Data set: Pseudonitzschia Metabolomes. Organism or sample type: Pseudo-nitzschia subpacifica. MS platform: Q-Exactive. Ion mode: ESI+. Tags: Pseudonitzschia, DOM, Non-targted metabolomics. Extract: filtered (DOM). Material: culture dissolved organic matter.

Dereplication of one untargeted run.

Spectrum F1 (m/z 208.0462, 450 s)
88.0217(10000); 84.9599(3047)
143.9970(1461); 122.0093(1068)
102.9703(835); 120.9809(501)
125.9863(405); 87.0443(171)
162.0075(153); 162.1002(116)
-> C7H14NO2S2+; most likely C7H13NO2S2 as [M+H]+. No structure assigned.
Possible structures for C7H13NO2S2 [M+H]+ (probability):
methyl 3-(dimethylcarbamothioylsulfanyl)propanoate, COC(=O)CCSC(=S)N(C)C: 28%
CC(CC(=O)O)SC(=S)N(C)C (in silico): 7%
none of these: 65%
Peaks:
m/z 88.0217 C3H6NS+
m/z 122.0093 C3H8NS2+ (C4H6O2 lost)

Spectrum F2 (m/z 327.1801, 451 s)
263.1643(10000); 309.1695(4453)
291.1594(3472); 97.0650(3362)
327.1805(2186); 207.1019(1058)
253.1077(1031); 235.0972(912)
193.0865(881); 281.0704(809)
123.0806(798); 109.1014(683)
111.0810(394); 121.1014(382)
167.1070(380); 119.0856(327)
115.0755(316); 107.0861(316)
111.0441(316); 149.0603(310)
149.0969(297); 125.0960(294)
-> The ion is C17H27O6+.
Peaks:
m/z 97.0650 C6H9O+
m/z 109.1014 C8H13+
m/z 123.0806 C8H11O+
m/z 193.0865 C11H13O3+
m/z 207.1019 C12H15O3+
m/z 253.1077 C13H17O5+ (C4H10O lost)
m/z 263.1643 C16H23O3+ (CH2O2 + H2O lost)
m/z 291.1594 C17H23O4+ (2 H2O lost)
m/z 309.1695 C17H25O5+ (H2O lost)
m/z 327.1805 precursor

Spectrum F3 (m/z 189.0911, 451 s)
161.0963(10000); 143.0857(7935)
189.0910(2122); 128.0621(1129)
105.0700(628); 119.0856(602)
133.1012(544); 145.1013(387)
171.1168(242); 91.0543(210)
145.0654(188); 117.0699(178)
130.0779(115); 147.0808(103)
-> The ion is C12H13O2+.
Peaks:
m/z 105.0700 C8H9+ (C4H4O2 lost)
m/z 119.0856 C9H11+ (C3H2O2 lost)
m/z 128.0621 C10H8+•
m/z 133.1012 C10H13+ (C2O2 lost)
m/z 143.0857 C11H11+ (CH2O2 lost)
m/z 161.0963 C11H13O+ (CO lost)
m/z 189.0910 precursor

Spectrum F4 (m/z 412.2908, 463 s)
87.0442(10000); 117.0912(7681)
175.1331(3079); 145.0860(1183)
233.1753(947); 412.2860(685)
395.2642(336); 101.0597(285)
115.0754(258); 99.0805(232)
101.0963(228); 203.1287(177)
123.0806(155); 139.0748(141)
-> C19H42NO8+; most likely C19H38O8 as [M+NH4]+. No structure assigned.
Possible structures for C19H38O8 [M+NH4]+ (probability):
CC(O)COC(C)COC(C)COC(C)COC(C)COC(C)COC=O (in silico): 14%
CC(COC(C)COC(C)COC(C)COC(C)COC(C)CO)OC=O (in silico): 6%
none of these: 80%
Peaks:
m/z 87.0442 C4H7O2+
m/z 117.0912 C6H13O2+
m/z 145.0860 C7H13O3+
m/z 175.1331 C9H19O3+
m/z 233.1753 C12H25O4+

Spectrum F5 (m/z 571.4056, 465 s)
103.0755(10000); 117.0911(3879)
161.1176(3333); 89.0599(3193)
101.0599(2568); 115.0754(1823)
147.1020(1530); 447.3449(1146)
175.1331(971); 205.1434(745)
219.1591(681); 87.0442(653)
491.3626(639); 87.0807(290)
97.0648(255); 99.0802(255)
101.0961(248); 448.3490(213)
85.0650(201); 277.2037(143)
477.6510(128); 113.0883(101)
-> C28H59O11+; most likely C28H58O11 as [M+H]+. No structure assigned.
Possible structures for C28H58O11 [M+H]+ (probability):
COCC(O)COC(C)COC(C)COC(C)COC(C)COC(C)COC(C)COC(C)COC(C)CO: 9%
CC(CO)OCC(C)OCC(C)OCC(C)OCC(C)OCC(C)OCC(C)OCC(C)OCCOCCO (in silico): 4%
none of these: 87%
Peaks:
m/z 87.0442 C4H7O2+
m/z 89.0599 C4H9O2+
m/z 101.0599 C5H9O2+
m/z 103.0755 C5H11O2+
m/z 115.0754 C6H11O2+
m/z 117.0911 C6H13O2+
m/z 147.1020 C7H15O3+
m/z 161.1176 C8H17O3+
m/z 175.1331 C9H19O3+
m/z 205.1434 C10H21O4+
m/z 219.1591 C11H23O4+

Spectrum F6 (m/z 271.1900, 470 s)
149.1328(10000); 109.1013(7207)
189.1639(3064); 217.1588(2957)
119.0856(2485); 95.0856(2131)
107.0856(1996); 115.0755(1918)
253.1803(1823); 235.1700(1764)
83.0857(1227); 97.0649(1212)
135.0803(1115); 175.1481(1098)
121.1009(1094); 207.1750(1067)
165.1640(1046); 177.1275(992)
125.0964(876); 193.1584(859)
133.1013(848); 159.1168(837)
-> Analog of Verrucarol (CC1=CC2OC3CC(O)C(C)(C2(CO)CC1)C31CO1); mass difference +4.0313, +H4. 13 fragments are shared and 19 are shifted. Formula C15H26O4, [M+H]+. The formula is firmer than the structure.
Peaks:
m/z 83.0857 C6H11+
m/z 95.0856 C7H11+
m/z 97.0649 C6H9O+
m/z 107.0856 C8H11+
m/z 109.1013 C8H13+
m/z 119.0856 C9H11+
m/z 121.1009 C9H13+
m/z 125.0964 C8H13O+
m/z 133.1013 C10H13+
m/z 135.0803 C9H11O+
m/z 149.1328 C11H17+
m/z 159.1168 C12H15+
m/z 165.1640 C12H21+
m/z 175.1481 C13H19+ (C2H8O4 lost)
m/z 177.1275 C12H17O+ (C3H10O3 lost)
m/z 189.1639 C14H21+ (CH6O4 lost)
m/z 193.1584 C13H21O+ (C2H6O3 lost)
m/z 207.1750 C14H23O+ (CH2O2 + H2O lost)
m/z 217.1588 C15H21O+ (3 H2O lost)
m/z 235.1700 C15H23O2+ (2 H2O lost)
m/z 253.1803 C15H25O3+ (H2O lost)

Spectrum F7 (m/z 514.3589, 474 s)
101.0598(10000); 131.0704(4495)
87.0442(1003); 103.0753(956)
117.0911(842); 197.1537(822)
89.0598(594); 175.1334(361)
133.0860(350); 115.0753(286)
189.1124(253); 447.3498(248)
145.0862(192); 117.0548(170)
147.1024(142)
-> C24H52NO10+; most likely C24H48O10 as [M+NH4]+. No structure assigned.
Peaks:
m/z 87.0442 C4H7O2+
m/z 89.0598 C4H9O2+
m/z 101.0598 C5H9O2+
m/z 103.0753 C5H11O2+
m/z 117.0911 C6H13O2+
m/z 131.0704 C6H11O3+
m/z 197.1537 C12H21O2+

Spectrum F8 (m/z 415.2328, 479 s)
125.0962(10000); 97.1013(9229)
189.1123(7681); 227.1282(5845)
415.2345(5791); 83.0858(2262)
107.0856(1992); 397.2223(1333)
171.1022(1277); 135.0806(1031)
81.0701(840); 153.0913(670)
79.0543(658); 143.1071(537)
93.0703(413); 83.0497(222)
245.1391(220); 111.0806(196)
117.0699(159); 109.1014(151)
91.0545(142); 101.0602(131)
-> The ion is C21H35O8+.
Peaks:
m/z 79.0543 C6H7+
m/z 81.0701 C6H9+
m/z 83.0858 C6H11+
m/z 93.0703 C7H9+
m/z 97.1013 C7H13+
m/z 107.0856 C8H11+
m/z 125.0962 C8H13O+
m/z 135.0806 C9H11O+
m/z 143.1071 C8H15O2+
m/z 153.0913 C9H13O2+
m/z 171.1022 C9H15O3+
m/z 189.1123 C9H17O4+
m/z 227.1282 C12H19O4+
m/z 397.2223 C21H33O7+ (H2O lost)
m/z 415.2345 precursor

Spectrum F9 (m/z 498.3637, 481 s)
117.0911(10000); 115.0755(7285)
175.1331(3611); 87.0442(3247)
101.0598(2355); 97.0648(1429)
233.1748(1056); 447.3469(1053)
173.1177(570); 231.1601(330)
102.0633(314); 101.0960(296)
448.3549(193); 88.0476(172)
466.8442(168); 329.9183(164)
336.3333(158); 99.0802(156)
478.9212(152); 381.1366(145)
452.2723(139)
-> C24H52NO9+; most likely C24H48O9 as [M+NH4]+. No structure assigned.
Peaks:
m/z 87.0442 C4H7O2+
m/z 97.0648 C6H9O+
m/z 101.0598 C5H9O2+
m/z 115.0755 C6H11O2+
m/z 117.0911 C6H13O2+
m/z 173.1177 C9H17O3+
m/z 175.1331 C9H19O3+
m/z 233.1748 C12H25O4+

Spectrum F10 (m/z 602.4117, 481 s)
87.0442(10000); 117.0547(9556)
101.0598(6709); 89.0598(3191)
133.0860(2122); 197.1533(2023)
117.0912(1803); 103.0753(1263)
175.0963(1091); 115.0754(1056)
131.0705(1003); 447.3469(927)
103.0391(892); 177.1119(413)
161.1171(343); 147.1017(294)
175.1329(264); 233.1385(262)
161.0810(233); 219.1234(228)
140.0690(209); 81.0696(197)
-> C28H60NO12+; most likely C28H56O12 as [M+NH4]+. No structure assigned.
Possible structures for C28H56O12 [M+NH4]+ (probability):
CCCCCCOCCOCCOCCOCCOCCOCCOCCOCCOCCOCCC(=O)OC: 31%
CCOC(=O)CCOCCOCCOCCOCCOCCOCCOCCOCCOCCOCC(C)CC: 5%
none of these: 64%
Peaks:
m/z 87.0442 C4H7O2+
m/z 89.0598 C4H9O2+
m/z 101.0598 C5H9O2+
m/z 103.0391 C4H7O3+
m/z 103.0753 C5H11O2+
m/z 115.0754 C6H11O2+
m/z 117.0547 C5H9O3+
m/z 117.0912 C6H13O2+
m/z 131.0705 C6H11O3+
m/z 133.0860 C6H13O3+
m/z 175.0963 C8H15O4+
m/z 177.1119 C8H17O4+
m/z 197.1533 C12H21O2+

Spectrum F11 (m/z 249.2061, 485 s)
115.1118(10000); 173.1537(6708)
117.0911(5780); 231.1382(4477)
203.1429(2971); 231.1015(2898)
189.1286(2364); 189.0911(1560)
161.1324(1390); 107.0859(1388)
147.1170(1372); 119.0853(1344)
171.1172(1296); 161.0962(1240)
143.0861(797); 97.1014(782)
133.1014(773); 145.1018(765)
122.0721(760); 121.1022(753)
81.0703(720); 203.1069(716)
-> C13H29O4+; most likely C13H28O4 as [M+H]+. No structure assigned.
Peaks:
m/z 81.0703 C6H9+
m/z 97.1014 C7H13+
m/z 107.0859 C8H11+
m/z 115.1118 C7H15O+
m/z 117.0911 C6H13O2+
m/z 119.0853 C9H11+
m/z 121.1022 C9H13+
m/z 133.1014 C10H13+
m/z 147.1170 C11H15+
m/z 161.1324 C12H17+ (CH12O4 lost)
m/z 173.1537 C10H21O2+ (C3H8O2 lost)

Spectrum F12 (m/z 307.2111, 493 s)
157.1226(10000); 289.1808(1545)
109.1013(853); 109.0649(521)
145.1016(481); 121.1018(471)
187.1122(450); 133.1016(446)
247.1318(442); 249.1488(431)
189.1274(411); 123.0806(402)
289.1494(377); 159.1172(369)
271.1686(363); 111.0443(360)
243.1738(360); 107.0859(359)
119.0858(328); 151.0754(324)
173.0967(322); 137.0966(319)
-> C15H31O6+; most likely C15H30O6 as [M+H]+. No structure assigned.
Possible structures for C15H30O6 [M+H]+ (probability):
2-[2-[2-(2-hydroxyethoxy)ethoxy]ethoxy]ethyl heptanoate, CCCCCCC(=O)OCCOCCOCCOCCO: 33%
none of these: 67%
Peaks:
m/z 109.0649 C7H9O+
m/z 109.1013 C8H13+
m/z 121.1018 C9H13+
m/z 123.0806 C8H11O+
m/z 133.1016 C10H13+
m/z 145.1016 C11H13+
m/z 157.1226 C9H17O2+
m/z 189.1274 C13H17O+

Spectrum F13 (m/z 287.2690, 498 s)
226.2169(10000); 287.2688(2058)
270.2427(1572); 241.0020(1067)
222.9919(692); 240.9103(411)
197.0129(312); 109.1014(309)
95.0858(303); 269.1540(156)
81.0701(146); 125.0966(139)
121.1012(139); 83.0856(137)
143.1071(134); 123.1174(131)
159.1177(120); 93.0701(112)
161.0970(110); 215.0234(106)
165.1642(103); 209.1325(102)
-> C16H35N2O2+; most likely C16H34N2O2 as [M+H]+. No structure assigned.
Possible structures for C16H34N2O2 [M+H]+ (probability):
N-[2-(2-hydroxyethylamino)ethyl]dodecanamide, CCCCCCCCCCCC(=O)NCCNCCO: 46%
none of these: 54%
Peaks:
m/z 226.2169 C14H28NO+ (C2H7NO lost)
m/z 270.2427 C16H32NO2+ (NH3 lost)
m/z 287.2688 precursor

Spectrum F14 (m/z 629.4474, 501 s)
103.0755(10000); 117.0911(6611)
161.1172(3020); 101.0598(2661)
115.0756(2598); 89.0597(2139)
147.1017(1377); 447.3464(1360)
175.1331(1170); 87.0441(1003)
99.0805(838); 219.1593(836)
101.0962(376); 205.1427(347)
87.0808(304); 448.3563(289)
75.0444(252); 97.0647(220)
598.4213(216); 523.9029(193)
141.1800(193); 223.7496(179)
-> C31H65O12+; most likely C31H64O12 as [M+H]+. No structure assigned. Likely class: Organooxygen compounds.
Possible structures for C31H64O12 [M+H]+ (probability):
COCC(O)COC(C)COC(C)COC(C)COC(C)COC(C)COC(C)COC(C)COC(C)COC(C)CO: 16%
COCCOCCOCCOC(C)COC(C)COC(C)COC(C)COC(C)COC(C)COC(C)COCCOC (in silico): 4%
none of these: 80%
Peaks:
m/z 87.0441 C4H7O2+
m/z 89.0597 C4H9O2+
m/z 99.0805 C6H11O+
m/z 101.0598 C5H9O2+
m/z 103.0755 C5H11O2+
m/z 115.0756 C6H11O2+
m/z 117.0911 C6H13O2+
m/z 147.1017 C7H15O3+
m/z 161.1172 C8H17O3+
m/z 175.1331 C9H19O3+
m/z 219.1593 C11H23O4+

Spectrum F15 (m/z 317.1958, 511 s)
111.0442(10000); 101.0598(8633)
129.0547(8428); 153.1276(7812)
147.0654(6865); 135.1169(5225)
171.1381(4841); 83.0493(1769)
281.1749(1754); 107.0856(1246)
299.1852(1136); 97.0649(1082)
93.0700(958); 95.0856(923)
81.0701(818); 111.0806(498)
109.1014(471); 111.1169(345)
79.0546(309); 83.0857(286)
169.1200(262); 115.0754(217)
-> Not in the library, but it fragments like 3-hydroxydecanoyl glutamic acid (CCCCCCCC(O)CC(=O)NC(CCC(=O)O)C(=O)O) offset by -0.9952 = +CH -N. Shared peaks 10, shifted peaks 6. That gives C16H28O6 ([M+H]+). The link is tentative.
Peaks:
m/z 79.0546 C6H7+
m/z 81.0701 C6H9+
m/z 83.0493 C5H7O+
m/z 83.0857 C6H11+
m/z 93.0700 C7H9+
m/z 95.0856 C7H11+
m/z 97.0649 C6H9O+
m/z 101.0598 C5H9O2+
m/z 107.0856 C8H11+
m/z 109.1014 C8H13+
m/z 129.0547 C6H9O3+
m/z 135.1169 C10H15+
m/z 147.0654 C6H11O4+
m/z 153.1276 C10H17O+
m/z 281.1749 C16H25O4+ (2 H2O lost)
m/z 299.1852 C16H27O5+ (H2O lost)

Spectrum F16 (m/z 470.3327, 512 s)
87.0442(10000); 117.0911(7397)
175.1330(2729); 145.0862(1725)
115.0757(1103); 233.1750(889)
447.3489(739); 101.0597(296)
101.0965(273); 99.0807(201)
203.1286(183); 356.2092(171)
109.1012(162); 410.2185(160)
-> C22H48NO9+; most likely C22H44O9 as [M+NH4]+. No structure assigned. Likely class: Organooxygen compounds.
Peaks:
m/z 87.0442 C4H7O2+
m/z 115.0757 C6H11O2+
m/z 117.0911 C6H13O2+
m/z 145.0862 C7H13O3+
m/z 175.1330 C9H19O3+
m/z 233.1750 C12H25O4+

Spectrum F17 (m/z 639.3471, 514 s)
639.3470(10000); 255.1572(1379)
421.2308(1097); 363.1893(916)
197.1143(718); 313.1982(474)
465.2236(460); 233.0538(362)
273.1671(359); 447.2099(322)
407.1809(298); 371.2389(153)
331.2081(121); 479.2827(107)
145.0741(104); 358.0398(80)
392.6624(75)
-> Not annotated.

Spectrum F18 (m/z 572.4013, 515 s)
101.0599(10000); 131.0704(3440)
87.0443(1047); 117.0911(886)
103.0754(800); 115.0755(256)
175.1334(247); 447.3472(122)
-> C27H58NO11+; most likely C27H54O11 as [M+NH4]+. No structure assigned. Likely class: Organooxygen compounds.
Peaks:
m/z 87.0443 C4H7O2+
m/z 101.0599 C5H9O2+
m/z 103.0754 C5H11O2+
m/z 117.0911 C6H13O2+
m/z 131.0704 C6H11O3+

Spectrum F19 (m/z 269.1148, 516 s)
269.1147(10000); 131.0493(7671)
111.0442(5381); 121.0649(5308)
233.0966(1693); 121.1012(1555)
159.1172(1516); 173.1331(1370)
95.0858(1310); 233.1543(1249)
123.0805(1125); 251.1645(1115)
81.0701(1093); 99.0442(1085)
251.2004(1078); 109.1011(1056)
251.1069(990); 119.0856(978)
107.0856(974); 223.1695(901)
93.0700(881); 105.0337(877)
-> The ion is C15H18NaO3+. This ion alone may not settle the call.
Peaks:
m/z 81.0701 C6H9+
m/z 93.0700 C7H9+
m/z 95.0858 C7H11+
m/z 99.0442 C5H7O2+
m/z 105.0337 C7H5O+
m/z 107.0856 C8H11+
m/z 109.1011 C8H13+
m/z 111.0442 C6H7O2+
m/z 119.0856 C9H11+
m/z 121.0649 C8H9O+
m/z 121.1012 C9H13+
m/z 123.0805 C8H11O+
m/z 131.0493 C9H7O+
m/z 159.1172 C12H15+
m/z 173.1331 C13H17+ (C2HNaO3 lost)
m/z 269.1147 precursor

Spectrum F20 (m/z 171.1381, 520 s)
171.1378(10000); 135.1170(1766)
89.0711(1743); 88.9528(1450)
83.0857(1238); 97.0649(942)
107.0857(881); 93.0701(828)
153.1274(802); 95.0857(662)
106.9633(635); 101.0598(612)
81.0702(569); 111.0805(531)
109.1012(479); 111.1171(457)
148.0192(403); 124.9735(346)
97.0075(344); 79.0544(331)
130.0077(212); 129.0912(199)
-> The ion is C10H19O2+.
Peaks:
m/z 79.0544 C6H7+ (C4H12O2 lost)
m/z 81.0702 C6H9+ (C4H10O2 lost)
m/z 83.0857 C6H11+ (C4H8O2 lost)
m/z 93.0701 C7H9+ (C3H10O2 lost)
m/z 95.0857 C7H11+ (C3H8O2 lost)
m/z 97.0649 C6H9O+ (C4H10O lost)
m/z 101.0598 C5H9O2+ (C5H10 lost)
m/z 107.0857 C8H11+ (C2H8O2 lost)
m/z 109.1012 C8H13+ (C2H6O2 lost)
m/z 111.0805 C7H11O+ (C3H8O lost)
m/z 111.1171 C8H15+ (C2H4O2 lost)
m/z 129.0912 C7H13O2+ (C3H6 lost)
m/z 135.1170 C10H15+ (2 H2O lost)
m/z 153.1274 C10H17O+ (H2O lost)
m/z 171.1378 precursor

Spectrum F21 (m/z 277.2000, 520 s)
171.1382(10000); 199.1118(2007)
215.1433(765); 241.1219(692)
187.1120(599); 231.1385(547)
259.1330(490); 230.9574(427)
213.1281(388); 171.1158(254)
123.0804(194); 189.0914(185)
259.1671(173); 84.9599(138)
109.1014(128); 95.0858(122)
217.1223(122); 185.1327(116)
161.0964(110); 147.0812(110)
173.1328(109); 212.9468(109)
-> C14H29O5+; most likely C14H28O5 as [M+H]+. No structure assigned.
Possible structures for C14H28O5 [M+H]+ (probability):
2-[2-(2-hydroxyethoxy)ethoxy]ethyl octanoate, CCCCCCCC(=O)OCCOCCOCCO: 17%
none of these: 83%
Peaks:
m/z 171.1382 C10H19O2+

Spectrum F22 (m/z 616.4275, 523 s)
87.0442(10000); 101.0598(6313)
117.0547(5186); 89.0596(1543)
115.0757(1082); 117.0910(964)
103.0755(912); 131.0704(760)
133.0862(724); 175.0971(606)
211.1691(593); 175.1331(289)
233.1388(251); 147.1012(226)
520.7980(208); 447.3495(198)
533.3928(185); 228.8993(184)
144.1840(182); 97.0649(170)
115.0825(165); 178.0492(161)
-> C29H62NO12+; most likely C29H58O12 as [M+NH4]+. No structure assigned.
Possible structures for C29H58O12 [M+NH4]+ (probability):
CCCCCCOCCOCCOCCOCCOCCOCCOCCOCCOCCOCCC(=O)OCC: 9%
CCCCCCCOCCOCCOCCOCCOCCOCCOCCOCCOCCOCCC(=O)OC: 6%
none of these: 85%
Peaks:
m/z 87.0442 C4H7O2+
m/z 89.0596 C4H9O2+
m/z 101.0598 C5H9O2+
m/z 103.0755 C5H11O2+
m/z 115.0757 C6H11O2+
m/z 117.0547 C5H9O3+
m/z 117.0910 C6H13O2+
m/z 131.0704 C6H11O3+
m/z 133.0862 C6H13O3+
m/z 175.0971 C8H15O4+
m/z 211.1691 C13H23O2+

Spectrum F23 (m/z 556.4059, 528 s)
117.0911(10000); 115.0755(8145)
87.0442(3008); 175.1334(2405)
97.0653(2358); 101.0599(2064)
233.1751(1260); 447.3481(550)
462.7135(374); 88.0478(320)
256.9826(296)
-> C27H58NO10+; most likely C27H54O10 as [M+NH4]+. No structure assigned.
Peaks:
m/z 87.0442 C4H7O2+
m/z 97.0653 C6H9O+
m/z 101.0599 C5H9O2+
m/z 115.0755 C6H11O2+
m/z 117.0911 C6H13O2+
m/z 175.1334 C9H19O3+
m/z 233.1751 C12H25O4+

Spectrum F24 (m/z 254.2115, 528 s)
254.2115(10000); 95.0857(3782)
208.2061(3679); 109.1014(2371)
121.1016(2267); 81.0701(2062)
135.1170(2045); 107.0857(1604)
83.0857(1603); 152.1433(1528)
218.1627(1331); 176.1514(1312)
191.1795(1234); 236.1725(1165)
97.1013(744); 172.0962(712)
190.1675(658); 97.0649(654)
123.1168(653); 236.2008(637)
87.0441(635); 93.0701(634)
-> The ion is C15H28NO2+.
Peaks:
m/z 81.0701 C6H9+
m/z 83.0857 C6H11+
m/z 87.0441 C4H7O2+
m/z 93.0701 C7H9+
m/z 95.0857 C7H11+
m/z 97.0649 C6H9O+
m/z 97.1013 C7H13+
m/z 107.0857 C8H11+
m/z 109.1014 C8H13+
m/z 121.1016 C9H13+
m/z 123.1168 C9H15+
m/z 135.1170 C10H15+
m/z 152.1433 C10H18N+
m/z 191.1795 C14H23+ (CH5NO2 lost)
m/z 208.2061 C14H26N+ (CH2O2 lost)
m/z 236.2008 C15H26NO+ (H2O lost)
m/z 254.2115 precursor

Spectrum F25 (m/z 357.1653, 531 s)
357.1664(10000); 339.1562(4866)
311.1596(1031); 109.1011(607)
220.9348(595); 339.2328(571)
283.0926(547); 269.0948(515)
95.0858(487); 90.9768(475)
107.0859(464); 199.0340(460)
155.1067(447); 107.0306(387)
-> Level 4: C16H24N2O7 | [M+H]+.
Peaks:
m/z 95.0858 C7H11+
m/z 107.0859 C8H11+
m/z 109.1011 C8H13+
m/z 155.1067 C9H15O2+
m/z 283.0926 C12H15N2O6+ (C4H10O lost)
m/z 311.1596 C15H23N2O5+ (CH2O2 lost)
m/z 339.1562 C16H23N2O6+ (H2O lost)
m/z 357.1664 precursor
